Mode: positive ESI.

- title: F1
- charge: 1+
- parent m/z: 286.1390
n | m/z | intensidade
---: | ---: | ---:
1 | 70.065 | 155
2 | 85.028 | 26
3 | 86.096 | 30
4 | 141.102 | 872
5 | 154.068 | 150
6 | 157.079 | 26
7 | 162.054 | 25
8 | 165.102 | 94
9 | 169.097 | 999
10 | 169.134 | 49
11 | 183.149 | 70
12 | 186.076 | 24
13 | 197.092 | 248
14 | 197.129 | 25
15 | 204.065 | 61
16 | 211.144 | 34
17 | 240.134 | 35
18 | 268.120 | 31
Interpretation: Unknown. Eluted at 7.6 min.

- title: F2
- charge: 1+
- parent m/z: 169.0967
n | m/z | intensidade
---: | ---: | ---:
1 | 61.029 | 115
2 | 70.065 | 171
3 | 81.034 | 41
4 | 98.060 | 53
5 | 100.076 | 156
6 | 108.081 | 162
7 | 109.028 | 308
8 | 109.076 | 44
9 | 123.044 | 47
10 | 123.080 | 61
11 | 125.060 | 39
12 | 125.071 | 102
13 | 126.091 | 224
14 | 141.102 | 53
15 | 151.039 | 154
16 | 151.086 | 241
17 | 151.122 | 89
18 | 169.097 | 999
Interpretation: The ion is C8H13N2O2+. Eluted at 7.6 min.
Peak assignments: 169.097 C8H13N2O2+ (precursor); 151.086 C8H11N2O+; 141.102 C7H13N2O+; 126.091 C7H12NO+; 125.071 C6H9N2O+; 125.060 C7H9O2+; 123.044 C7H7O2+; 109.076 C6H9N2+; 109.028 C6H5O2+; 108.081 C7H10N+; 100.076 C5H10NO+; 98.060 C5H8NO+; 81.034 C5H5O+; 70.065 C4H8N+; 61.029 C2H5O2+

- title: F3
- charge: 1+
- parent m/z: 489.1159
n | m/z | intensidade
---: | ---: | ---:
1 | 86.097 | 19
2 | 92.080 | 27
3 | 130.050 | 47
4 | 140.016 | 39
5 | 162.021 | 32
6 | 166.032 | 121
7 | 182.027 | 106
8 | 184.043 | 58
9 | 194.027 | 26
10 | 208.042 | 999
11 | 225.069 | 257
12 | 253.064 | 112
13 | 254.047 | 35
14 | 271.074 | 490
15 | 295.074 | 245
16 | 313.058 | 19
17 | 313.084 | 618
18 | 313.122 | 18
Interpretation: Ion C19H25N2O11S+, likely [M+H]+ of C19H24N2O11S; structure open. Likely class: Carboxylic acids and derivatives. Eluted at 7.6 min.
Peak assignments: 313.084 C13H17N2O5S+; 295.074 C13H15N2O4S+; 271.074 C11H15N2O4S+; 208.042 C10H10NO2S+; 184.043 C8H10NO2S+; 182.027 C8H8NO2S+; 166.032 C8H8NOS+; 130.050 C5H8NO3+
Structure candidates for C19H24N2O11S [M+H]+, most likely first: CC(=O)Nc1ccc(O)c(SCC(NC(C)=O)C(=O)OC2OC(C(=O)O)C(O)C(O)C2O)c1 (in silico): 0.14; CC(=O)Nc1ccc(OC2OC(C(=O)O)C(O)C(O)C2O)c(SCC(NC(C)=O)C(=O)O)c1 (in silico): 0.09; other: 0.77

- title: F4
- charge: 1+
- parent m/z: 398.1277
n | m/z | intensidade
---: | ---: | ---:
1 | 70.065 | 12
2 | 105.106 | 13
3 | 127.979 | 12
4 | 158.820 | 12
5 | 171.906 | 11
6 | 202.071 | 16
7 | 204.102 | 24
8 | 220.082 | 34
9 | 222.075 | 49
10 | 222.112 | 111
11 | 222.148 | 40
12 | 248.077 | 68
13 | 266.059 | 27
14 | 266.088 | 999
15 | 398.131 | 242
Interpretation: Ion C15H20N5O8+, likely [M+H]+ of C15H19N5O8; structure open. Likely class: Purine nucleosides. Eluted at 7.6 min.
Peak assignments: 398.131 C15H20N5O8+ (precursor); 266.088 C10H12N5O4+; 222.112 C12H16NO3+; 222.075 C11H12NO4+
Structure candidates for C15H19N5O8 [M+H]+, most likely first: O=C(O)CCC(Nc1ncnc2c1ncn2C1OC(CO)C(O)C1O)C(=O)O (in silico): 0.16; CC(C(=O)O)C(Nc1ncnc2c1ncn2C1OC(CO)C(O)C1O)C(=O)O: 0.07; other: 0.77

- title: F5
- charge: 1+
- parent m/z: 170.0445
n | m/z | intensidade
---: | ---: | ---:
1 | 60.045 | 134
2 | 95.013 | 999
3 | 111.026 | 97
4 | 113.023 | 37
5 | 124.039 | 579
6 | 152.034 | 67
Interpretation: The ion is C7H8NO4+. Eluted at 7.6 min.
Peak assignments: 152.034 C7H6NO3+; 124.039 C6H6NO2+; 95.013 C5H3O2+

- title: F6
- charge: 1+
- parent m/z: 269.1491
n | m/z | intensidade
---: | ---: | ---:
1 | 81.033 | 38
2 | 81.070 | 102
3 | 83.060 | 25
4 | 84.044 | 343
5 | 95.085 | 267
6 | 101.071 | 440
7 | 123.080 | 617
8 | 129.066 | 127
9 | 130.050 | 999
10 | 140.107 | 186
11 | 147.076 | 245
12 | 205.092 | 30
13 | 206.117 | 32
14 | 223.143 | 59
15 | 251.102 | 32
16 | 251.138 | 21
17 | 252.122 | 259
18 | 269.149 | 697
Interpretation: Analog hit: a known compound | CCCCC=CC(=O)NC(CCC(N)=O)C(=O)O | [M+H]+ | delta +12.0000 | +C. Formula C13H20N2O4, [M+H]+. Eluted at 7.7 min.
Peak assignments: 269.149 C13H21N2O4+ (precursor); 252.122 C13H18NO4+; 251.138 C13H19N2O3+; 223.143 C12H19N2O2+; 206.117 C12H16NO2+; 147.076 C5H11N2O3+; 140.107 C8H14NO+; 130.050 C5H8NO3+; 129.066 C5H9N2O2+; 123.080 C8H11O+; 101.071 C4H9N2O+; 95.085 C7H11+; 84.044 C4H6NO+; 83.060 C4H7N2+; 81.070 C6H9+

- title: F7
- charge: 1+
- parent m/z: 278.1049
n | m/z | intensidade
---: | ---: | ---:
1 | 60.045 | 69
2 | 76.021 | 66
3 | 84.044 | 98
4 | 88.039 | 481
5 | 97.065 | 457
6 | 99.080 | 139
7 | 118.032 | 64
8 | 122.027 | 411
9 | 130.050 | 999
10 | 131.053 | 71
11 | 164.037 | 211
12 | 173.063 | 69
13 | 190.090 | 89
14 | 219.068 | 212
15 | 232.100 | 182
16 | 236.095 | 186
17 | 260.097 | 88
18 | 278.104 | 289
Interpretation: Ion C11H20NO5S+, likely [M+H]+ of C11H19NO5S; structure open. Likely class: Carboxylic acids and derivatives. Eluted at 7.7 min.
Peak assignments: 278.104 C11H20NO5S+ (precursor); 236.095 C9H18NO4S+; 232.100 C10H18NO3S+; 219.068 C9H15O4S+; 190.090 C8H16NO2S+; 173.063 C8H13O2S+; 164.037 C5H10NO3S+; 130.050 C5H8NO3+; 122.027 C3H8NO2S+; 118.032 C4H8NOS+; 99.080 C6H11O+; 97.065 C6H9O+; 88.039 C3H6NO2+; 84.044 C4H6NO+; 76.021 C2H6NS+; 60.045 C2H6NO+
Structure candidates for C11H19NO5S [M+H]+, most likely first: CCCC(CC(=O)O)SCC(NC(C)=O)C(=O)O (in silico): 0.11; 6-(2-acetamido-2-carboxyethyl)sulfanylhexanoic acid, CC(=O)NC(CSCCCCCC(=O)O)C(=O)O: 0.07; other: 0.82

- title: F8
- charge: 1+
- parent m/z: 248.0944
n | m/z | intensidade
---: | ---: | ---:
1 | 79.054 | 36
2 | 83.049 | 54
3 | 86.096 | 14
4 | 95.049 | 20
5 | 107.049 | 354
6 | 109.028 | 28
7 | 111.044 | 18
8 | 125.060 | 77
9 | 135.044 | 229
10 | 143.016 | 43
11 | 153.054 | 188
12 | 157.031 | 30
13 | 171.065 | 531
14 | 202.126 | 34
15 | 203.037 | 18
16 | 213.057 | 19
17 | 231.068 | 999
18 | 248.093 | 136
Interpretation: The ion is C10H18NO4S+. Eluted at 7.7 min.
Peak assignments: 248.093 C10H18NO4S+ (precursor); 231.068 C10H15O4S+; 171.065 C8H11O4+; 153.054 C8H9O3+; 143.016 C6H7O2S+; 135.044 C8H7O2+; 125.060 C7H9O2+; 107.049 C7H7O+; 83.049 C5H7O+

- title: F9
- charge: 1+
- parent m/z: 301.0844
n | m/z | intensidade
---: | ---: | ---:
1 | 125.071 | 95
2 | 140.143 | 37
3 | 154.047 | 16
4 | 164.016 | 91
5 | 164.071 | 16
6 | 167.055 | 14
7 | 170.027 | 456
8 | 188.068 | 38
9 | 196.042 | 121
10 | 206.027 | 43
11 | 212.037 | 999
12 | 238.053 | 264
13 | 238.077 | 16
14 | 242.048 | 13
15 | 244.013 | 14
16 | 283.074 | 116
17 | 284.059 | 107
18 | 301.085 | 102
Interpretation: Ion C12H17N2O5S+, likely [M+H]+ of C12H16N2O5S; structure open. Likely class: Carboxylic acids and derivatives. Eluted at 7.7 min.
Peak assignments: 301.085 C12H17N2O5S+ (precursor); 284.059 C12H14NO5S+; 283.074 C12H15N2O4S+; 238.053 C11H12NO3S+; 212.037 C9H10NO3S+; 206.027 C10H8NO2S+; 196.042 C9H10NO2S+; 170.027 C7H8NO2S+; 164.016 C8H6NOS+; 125.071 C6H9N2O+

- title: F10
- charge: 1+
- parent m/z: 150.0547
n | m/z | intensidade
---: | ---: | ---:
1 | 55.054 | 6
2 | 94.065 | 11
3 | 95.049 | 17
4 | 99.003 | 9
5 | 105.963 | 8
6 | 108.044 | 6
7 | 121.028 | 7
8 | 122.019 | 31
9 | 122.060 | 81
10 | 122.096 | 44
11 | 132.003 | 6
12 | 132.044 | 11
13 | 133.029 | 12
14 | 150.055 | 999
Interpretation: The ion is C8H8NO2+. Eluted at 7.8 min.
Peak assignments: 150.055 C8H8NO2+ (precursor); 133.029 C8H5O2+; 132.044 C8H6NO+; 122.060 C7H8NO+; 121.028 C7H5O2+; 108.044 C6H6NO+; 95.049 C6H7O+; 94.065 C6H8N+

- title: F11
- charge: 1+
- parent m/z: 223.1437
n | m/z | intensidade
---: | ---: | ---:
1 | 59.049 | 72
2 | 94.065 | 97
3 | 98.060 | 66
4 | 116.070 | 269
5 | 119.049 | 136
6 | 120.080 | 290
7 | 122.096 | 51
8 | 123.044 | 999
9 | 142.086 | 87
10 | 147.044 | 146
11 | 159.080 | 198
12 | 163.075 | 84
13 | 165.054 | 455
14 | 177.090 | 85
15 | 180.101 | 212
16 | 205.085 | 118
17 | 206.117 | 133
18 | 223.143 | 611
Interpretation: The ion is C12H19N2O2+. Eluted at 7.8 min.
Peak assignments: 223.143 C12H19N2O2+ (precursor); 206.117 C12H16NO2+; 180.101 C10H14NO2+; 177.090 C11H13O2+; 163.075 C10H11O2+; 159.080 C11H11O+; 142.086 C7H12NO2+; 123.044 C7H7O2+; 122.096 C8H12N+; 120.080 C8H10N+; 119.049 C8H7O+; 116.070 C5H10NO2+; 98.060 C5H8NO+; 94.065 C6H8N+; 59.049 C3H7O+

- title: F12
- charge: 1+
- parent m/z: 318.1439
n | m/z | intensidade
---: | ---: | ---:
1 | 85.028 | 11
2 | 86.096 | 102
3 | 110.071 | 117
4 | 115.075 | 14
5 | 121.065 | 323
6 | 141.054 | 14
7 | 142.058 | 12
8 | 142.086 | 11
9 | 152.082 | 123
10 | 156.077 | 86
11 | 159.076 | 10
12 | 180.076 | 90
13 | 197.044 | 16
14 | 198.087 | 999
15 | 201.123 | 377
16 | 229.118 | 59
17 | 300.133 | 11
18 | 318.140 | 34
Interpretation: Ion C16H20N3O4+, likely [M+H]+ of C16H19N3O4; structure open. Likely class: Carboxylic acids and derivatives. Eluted at 7.8 min.
Peak assignments: 229.118 C10H17N2O4+; 198.087 C8H12N3O3+; 180.076 C8H10N3O2+; 156.077 C6H10N3O2+; 152.082 C7H10N3O+; 121.065 C8H9O+; 110.071 C5H8N3+; 86.096 C5H12N+

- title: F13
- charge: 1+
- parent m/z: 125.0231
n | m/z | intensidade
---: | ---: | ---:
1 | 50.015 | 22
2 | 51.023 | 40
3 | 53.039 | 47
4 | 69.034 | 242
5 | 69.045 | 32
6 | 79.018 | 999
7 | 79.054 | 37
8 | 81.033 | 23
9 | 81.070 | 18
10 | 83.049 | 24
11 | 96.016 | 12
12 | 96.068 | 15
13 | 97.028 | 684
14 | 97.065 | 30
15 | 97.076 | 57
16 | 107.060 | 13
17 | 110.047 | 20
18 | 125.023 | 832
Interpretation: The ion is C6H5O3+. Eluted at 7.8 min.
Peak assignments: 125.023 C6H5O3+ (precursor); 97.028 C5H5O2+; 79.018 C5H3O+; 69.034 C4H5O+; 53.039 C4H5+; 51.023 C4H3+

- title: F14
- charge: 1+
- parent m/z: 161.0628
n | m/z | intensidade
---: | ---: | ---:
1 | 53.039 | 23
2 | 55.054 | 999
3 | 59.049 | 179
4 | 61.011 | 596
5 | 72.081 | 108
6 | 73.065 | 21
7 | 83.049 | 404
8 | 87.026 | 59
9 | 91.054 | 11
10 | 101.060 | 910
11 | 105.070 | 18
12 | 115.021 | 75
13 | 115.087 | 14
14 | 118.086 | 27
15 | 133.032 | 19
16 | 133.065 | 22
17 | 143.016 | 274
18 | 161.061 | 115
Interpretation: The ion is C7H13O2S+. This ion alone may not settle the call. Eluted at 7.8 min.
Peak assignments: 115.021 C5H7OS+; 101.060 C5H9O2+; 87.026 C4H7S+; 83.049 C5H7O+; 61.011 C2H5S+; 59.049 C3H7O+; 55.054 C4H7+

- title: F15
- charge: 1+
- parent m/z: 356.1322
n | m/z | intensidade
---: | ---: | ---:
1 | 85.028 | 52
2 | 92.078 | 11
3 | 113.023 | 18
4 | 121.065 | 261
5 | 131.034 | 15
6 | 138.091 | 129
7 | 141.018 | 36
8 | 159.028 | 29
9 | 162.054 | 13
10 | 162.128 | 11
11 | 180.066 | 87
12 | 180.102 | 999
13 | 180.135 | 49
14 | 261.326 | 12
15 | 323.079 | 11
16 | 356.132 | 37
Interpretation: Ion C16H22NO8+, likely [M+H]+ of C16H21NO8; structure open. Likely class: Organooxygen compounds. Eluted at 7.8 min.
Peak assignments: 356.132 C16H22NO8+ (precursor); 180.102 C10H14NO2+; 138.091 C8H12NO+; 121.065 C8H9O+; 85.028 C4H5O2+
Structure candidates for C16H21NO8 [M+H]+, most likely first: CC(=O)NCCc1ccc(OC2OC(C(=O)O)C(O)C(O)C2O)cc1 (in silico): 0.21; other: 0.79

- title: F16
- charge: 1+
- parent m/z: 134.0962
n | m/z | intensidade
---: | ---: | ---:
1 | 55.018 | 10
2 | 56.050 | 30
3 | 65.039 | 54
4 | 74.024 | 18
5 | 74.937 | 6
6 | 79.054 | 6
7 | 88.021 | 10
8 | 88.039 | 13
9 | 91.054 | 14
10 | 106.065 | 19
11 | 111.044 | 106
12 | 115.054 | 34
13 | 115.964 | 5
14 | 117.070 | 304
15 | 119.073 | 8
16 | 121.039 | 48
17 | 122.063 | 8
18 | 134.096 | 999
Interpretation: The ion is C9H12N+. Eluted at 7.8 min.
Peak assignments: 134.096 C9H12N+ (precursor); 117.070 C9H9+; 106.065 C7H8N+; 91.054 C7H7+; 65.039 C5H5+; 56.050 C3H6N+

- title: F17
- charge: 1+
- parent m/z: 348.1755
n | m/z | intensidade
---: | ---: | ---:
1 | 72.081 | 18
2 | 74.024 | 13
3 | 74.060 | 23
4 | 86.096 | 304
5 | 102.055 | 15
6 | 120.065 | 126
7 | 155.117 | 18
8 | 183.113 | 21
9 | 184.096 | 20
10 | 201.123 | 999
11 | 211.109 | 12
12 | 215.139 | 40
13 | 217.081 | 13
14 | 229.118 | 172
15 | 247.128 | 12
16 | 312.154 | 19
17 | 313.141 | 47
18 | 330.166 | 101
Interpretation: Ion C14H26N3O7+, likely [M+H]+ of C14H25N3O7; structure open. Eluted at 7.8 min.
Peak assignments: 330.166 C14H24N3O6+; 229.118 C10H17N2O4+; 215.139 C10H19N2O3+; 201.123 C9H17N2O3+; 120.065 C4H10NO3+; 86.096 C5H12N+
Structure candidates for C14H25N3O7 [M+H]+, most likely first: Asp-Leu-Thr, CC(C)CC(NC(=O)C(N)CC(=O)O)C(=O)NC(C(=O)O)C(C)O: 0.20; Asp-Ile-Thr, CCC(C)C(NC(=O)C(N)CC(=O)O)C(=O)NC(C(=O)O)C(C)O: 0.13; other: 0.67

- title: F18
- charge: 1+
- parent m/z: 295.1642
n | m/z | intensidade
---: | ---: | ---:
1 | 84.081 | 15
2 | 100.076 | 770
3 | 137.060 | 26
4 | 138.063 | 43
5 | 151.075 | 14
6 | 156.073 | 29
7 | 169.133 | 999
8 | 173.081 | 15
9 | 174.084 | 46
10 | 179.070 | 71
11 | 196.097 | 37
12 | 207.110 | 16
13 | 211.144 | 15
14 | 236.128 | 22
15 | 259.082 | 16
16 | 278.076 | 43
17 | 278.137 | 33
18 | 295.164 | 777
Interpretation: Ion C15H23N2O4+, likely [M+H]+ of C15H22N2O4; structure open. Eluted at 7.9 min.
Peak assignments: 295.164 C15H23N2O4+ (precursor); 179.070 C10H11O3+; 169.133 C9H17N2O+; 100.076 C5H10NO+

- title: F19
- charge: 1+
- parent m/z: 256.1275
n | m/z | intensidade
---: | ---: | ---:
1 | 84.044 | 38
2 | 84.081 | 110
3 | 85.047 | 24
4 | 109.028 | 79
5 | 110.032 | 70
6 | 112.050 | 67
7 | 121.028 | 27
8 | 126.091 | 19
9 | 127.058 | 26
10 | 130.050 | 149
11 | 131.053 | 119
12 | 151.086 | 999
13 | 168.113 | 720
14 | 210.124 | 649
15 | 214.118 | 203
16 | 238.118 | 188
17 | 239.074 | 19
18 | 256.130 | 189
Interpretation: Ion C11H18N3O4+, likely [M+H]+ of C11H17N3O4; structure open. Likely class: Carboxylic acids and derivatives. Eluted at 7.9 min.
Peak assignments: 256.130 C11H18N3O4+ (precursor); 238.118 C11H16N3O3+; 214.118 C9H16N3O3+; 210.124 C10H16N3O2+; 168.113 C8H14N3O+; 151.086 C8H11N2O+; 130.050 C5H8NO3+; 112.050 C4H6N3O+; 109.028 C6H5O2+; 84.081 C5H10N+
Structure candidates for C11H17N3O4 [M+H]+, most likely first: CC(=O)NC(CCCCNC(=O)CC#N)C(=O)O (in silico): 0.20; [C-]#[N+]CC(=O)NCCCCC(NC(C)=O)C(=O)O (in silico): 0.03; other: 0.77

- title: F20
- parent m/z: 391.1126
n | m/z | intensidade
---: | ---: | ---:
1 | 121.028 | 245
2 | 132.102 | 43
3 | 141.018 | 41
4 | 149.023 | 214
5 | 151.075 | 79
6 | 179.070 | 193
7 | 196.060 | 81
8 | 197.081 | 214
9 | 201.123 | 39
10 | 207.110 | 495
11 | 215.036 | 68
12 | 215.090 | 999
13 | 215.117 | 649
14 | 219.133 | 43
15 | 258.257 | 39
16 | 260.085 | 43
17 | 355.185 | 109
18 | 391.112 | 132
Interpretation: No annotation. Eluted at 7.9 min.

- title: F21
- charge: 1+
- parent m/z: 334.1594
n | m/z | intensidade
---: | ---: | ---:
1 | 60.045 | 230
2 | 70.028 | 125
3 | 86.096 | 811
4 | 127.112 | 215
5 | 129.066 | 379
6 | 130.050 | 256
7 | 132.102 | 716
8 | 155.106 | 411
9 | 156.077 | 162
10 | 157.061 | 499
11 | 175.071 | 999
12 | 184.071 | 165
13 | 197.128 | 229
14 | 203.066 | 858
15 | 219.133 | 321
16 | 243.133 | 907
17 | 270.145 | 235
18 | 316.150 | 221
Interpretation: Ion C13H24N3O7+, likely [M+H]+ of C13H23N3O7; structure open. Eluted at 7.9 min.
Peak assignments: 316.150 C13H22N3O6+; 270.145 C12H20N3O4+; 243.133 C11H19N2O4+; 219.133 C9H19N2O4+; 203.066 C7H11N2O5+; 197.128 C10H17N2O2+; 184.071 C7H10N3O3+; 175.071 C6H11N2O4+; 157.061 C6H9N2O3+; 156.077 C6H10N3O2+; 155.106 C9H15O2+; 132.102 C6H14NO2+; 130.050 C5H8NO3+; 129.066 C5H9N2O2+; 127.112 C8H15O+; 86.096 C5H12N+; 70.028 C3H4NO+; 60.045 C2H6NO+
Structure candidates for C13H23N3O7 [M+H]+, most likely first: Ser-Asp-Leu, CC(C)CC(NC(=O)C(CC(=O)O)NC(=O)C(N)CO)C(=O)O: 0.08; Ser-Asp-Ile, CCC(C)C(NC(=O)C(CC(=O)O)NC(=O)C(N)CO)C(=O)O: 0.05; other: 0.87

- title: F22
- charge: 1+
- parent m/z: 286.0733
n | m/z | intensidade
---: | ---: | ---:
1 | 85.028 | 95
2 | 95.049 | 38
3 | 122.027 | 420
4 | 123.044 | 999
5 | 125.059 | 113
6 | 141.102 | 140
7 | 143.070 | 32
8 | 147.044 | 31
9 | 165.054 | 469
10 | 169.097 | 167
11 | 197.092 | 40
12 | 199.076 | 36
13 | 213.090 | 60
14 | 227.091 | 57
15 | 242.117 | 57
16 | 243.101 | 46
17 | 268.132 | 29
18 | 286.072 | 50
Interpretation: Ion C12H16NO5S+, likely [M+H]+ of C12H15NO5S; structure open. Likely class: Carboxylic acids and derivatives. Eluted at 7.9 min.
Peak assignments: 286.072 C12H16NO5S+ (precursor); 227.091 C11H15O5+; 165.054 C9H9O3+; 125.059 C7H9O2+; 123.044 C7H7O2+; 122.027 C3H8NO2S+; 85.028 C4H5O2+
Structure candidates for C12H15NO5S [M+H]+, most likely first: O=C(O)C(CS)NC(Cc1ccc(O)cc1)C(=O)O: 0.13; NC(CSC(CC(=O)O)c1ccc(O)cc1)C(=O)O (in silico): 0.13; other: 0.74

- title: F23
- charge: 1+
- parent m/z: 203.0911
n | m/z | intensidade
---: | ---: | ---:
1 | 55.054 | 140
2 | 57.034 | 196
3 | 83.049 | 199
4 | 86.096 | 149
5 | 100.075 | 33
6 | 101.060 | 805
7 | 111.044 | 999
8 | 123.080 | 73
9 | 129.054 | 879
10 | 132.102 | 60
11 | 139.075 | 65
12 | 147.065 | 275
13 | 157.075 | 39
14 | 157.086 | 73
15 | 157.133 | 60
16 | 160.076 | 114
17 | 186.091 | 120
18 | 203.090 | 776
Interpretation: C9H15O5+ fits the precursor and fragments; [M+H]+ of C9H14O5. Structure not assigned. Eluted at 7.9 min.
Peak assignments: 203.090 C9H15O5+ (precursor); 157.086 C8H13O3+; 147.065 C6H11O4+; 139.075 C8H11O2+; 129.054 C6H9O3+; 123.080 C8H11O+; 111.044 C6H7O2+; 101.060 C5H9O2+; 83.049 C5H7O+; 57.034 C3H5O+; 55.054 C4H7+

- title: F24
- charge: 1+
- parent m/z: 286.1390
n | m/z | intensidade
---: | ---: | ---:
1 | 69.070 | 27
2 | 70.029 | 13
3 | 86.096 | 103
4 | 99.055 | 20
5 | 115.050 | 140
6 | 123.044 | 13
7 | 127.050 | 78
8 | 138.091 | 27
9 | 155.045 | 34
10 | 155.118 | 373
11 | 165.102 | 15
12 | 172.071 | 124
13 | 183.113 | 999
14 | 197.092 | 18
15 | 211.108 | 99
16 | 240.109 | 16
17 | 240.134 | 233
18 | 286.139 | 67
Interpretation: The ion is C12H20N3O5+. Eluted at 8.0 min.
Peak assignments: 286.139 C12H20N3O5+ (precursor); 240.134 C11H18N3O3+; 211.108 C10H15N2O3+; 183.113 C9H15N2O2+; 172.071 C6H10N3O3+; 155.118 C8H15N2O+; 127.050 C5H7N2O2+; 115.050 C4H7N2O2+; 86.096 C5H12N+

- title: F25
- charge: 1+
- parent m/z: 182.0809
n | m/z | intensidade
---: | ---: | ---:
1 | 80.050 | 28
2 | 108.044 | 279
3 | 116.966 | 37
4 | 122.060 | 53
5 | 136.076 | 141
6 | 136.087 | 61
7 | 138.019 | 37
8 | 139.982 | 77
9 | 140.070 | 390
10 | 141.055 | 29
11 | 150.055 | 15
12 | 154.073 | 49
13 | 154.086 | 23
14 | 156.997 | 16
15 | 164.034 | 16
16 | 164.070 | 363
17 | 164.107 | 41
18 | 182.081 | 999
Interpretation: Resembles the [M+H]+ spectrum of 3-Hydroxyacetaminophen (CC(=O)Nc1ccc(O)c(O)c1, m/z 168.0655); the precursor differs by +CH2. That gives C9H11NO3 ([M+H]+). Treat the relationship as a lead only. Eluted at 8.0 min.
Peak assignments: 182.081 C9H12NO3+ (precursor); 164.070 C9H10NO2+; 150.055 C8H8NO2+; 141.055 C7H9O3+; 140.070 C7H10NO2+; 136.076 C8H10NO+; 122.060 C7H8NO+; 108.044 C6H6NO+; 80.050 C5H6N+

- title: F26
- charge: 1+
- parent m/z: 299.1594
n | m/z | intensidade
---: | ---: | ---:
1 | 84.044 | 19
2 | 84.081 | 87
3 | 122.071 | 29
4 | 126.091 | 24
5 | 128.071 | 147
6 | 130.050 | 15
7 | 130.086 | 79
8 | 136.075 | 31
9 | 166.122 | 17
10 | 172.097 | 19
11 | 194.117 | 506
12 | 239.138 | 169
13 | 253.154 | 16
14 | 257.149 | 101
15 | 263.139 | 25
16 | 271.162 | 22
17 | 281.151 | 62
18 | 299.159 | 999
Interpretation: The ion is C14H23N2O5+. Likely class: Carboxylic acids and derivatives. Eluted at 8.0 min.
Peak assignments: 299.159 C14H23N2O5+ (precursor); 263.139 C14H19N2O3+; 257.149 C12H21N2O4+; 239.138 C12H19N2O3+; 194.117 C11H16NO2+; 136.075 C8H10NO+; 130.086 C6H12NO2+; 128.071 C6H10NO2+; 126.091 C7H12NO+; 84.081 C5H10N+

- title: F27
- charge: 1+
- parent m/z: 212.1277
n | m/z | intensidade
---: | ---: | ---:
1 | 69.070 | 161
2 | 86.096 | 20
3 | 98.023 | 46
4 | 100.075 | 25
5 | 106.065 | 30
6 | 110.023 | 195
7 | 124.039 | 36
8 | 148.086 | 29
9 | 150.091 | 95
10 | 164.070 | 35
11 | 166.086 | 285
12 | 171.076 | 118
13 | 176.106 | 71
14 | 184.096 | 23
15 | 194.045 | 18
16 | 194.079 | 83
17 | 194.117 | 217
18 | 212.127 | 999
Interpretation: The ion is C11H18NO3+. Eluted at 8.0 min.
Peak assignments: 212.127 C11H18NO3+ (precursor); 194.117 C11H16NO2+; 184.096 C9H14NO3+; 176.106 C11H14NO+; 166.086 C9H12NO2+; 164.070 C9H10NO2+; 150.091 C9H12NO+; 124.039 C6H6NO2+; 110.023 C5H4NO2+; 106.065 C7H8N+; 100.075 C5H10NO+; 98.023 C4H4NO2+; 86.096 C5H12N+; 69.070 C5H9+

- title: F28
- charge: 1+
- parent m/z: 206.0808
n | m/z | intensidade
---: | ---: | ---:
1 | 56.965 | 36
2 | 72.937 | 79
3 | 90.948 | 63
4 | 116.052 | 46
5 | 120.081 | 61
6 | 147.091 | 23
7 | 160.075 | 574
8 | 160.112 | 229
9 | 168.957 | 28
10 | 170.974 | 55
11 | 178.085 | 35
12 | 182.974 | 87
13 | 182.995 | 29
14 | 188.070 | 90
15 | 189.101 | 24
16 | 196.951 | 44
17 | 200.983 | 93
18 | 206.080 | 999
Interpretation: Ion C11H12NO3+, likely [M+H]+ of C11H11NO3; structure open. Eluted at 8.0 min.
Peak assignments: 206.080 C11H12NO3+ (precursor); 188.070 C11H10NO2+; 160.075 C10H10NO+; 120.081 C8H10N+

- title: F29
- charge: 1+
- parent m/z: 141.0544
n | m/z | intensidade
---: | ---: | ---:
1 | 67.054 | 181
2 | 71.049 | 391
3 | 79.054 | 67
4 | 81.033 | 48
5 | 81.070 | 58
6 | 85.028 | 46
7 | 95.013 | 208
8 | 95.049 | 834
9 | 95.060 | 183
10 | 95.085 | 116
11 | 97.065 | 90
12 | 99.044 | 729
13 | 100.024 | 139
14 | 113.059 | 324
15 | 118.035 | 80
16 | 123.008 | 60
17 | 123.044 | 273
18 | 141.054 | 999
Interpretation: The ion is C7H9O3+. Eluted at 8.1 min.
Peak assignments: 141.054 C7H9O3+ (precursor); 123.044 C7H7O2+; 113.059 C6H9O2+; 99.044 C5H7O2+; 97.065 C6H9O+; 95.049 C6H7O+; 95.013 C5H3O2+; 85.028 C4H5O2+; 81.033 C5H5O+; 79.054 C6H7+; 71.049 C4H7O+; 67.054 C5H7+

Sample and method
Source: Homo sapiens
Method: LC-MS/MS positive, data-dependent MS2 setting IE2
Treatment: smokers
Material: urine
Study: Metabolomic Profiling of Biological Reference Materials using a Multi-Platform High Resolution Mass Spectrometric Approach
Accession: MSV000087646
